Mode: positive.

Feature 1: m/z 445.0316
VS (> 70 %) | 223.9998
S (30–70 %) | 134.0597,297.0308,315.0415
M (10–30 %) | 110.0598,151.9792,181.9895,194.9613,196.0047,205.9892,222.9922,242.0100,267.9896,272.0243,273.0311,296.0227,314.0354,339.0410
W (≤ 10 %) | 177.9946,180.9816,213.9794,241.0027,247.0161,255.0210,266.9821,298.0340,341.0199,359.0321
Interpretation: Unassigned. It comes off at 1.4 min.

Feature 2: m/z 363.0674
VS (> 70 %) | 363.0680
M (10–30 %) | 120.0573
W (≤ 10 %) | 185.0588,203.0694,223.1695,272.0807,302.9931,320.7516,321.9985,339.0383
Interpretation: Likely formula C15H16O9 ([M+Na]+, ion C15H16NaO9+). This ion alone may not settle the call. (p = 0.91). It comes off at 2.1 min.
Peak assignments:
  120.0573: C8H8O+•
  185.0588: C12H9O2+ (loss of C3H7NaO7)
  203.0694: C12H11O3+ (loss of C3H5NaO6)
  363.0680: C15H16NaO9+ precursor

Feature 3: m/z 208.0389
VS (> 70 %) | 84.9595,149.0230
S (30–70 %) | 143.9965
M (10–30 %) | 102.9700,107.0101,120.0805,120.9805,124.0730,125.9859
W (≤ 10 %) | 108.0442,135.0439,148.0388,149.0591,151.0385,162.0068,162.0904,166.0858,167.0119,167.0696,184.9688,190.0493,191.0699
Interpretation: Unknown. It comes off at 1.9 min.

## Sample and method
Sample origin: Alternaria
MS platform: Q Exactive
Study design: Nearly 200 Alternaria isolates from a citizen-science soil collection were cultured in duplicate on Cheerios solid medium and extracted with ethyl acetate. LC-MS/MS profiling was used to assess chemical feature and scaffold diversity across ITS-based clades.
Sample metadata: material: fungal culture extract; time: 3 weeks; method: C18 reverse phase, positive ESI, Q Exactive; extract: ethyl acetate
Title: Chemical and Genetic Fungal Diversity
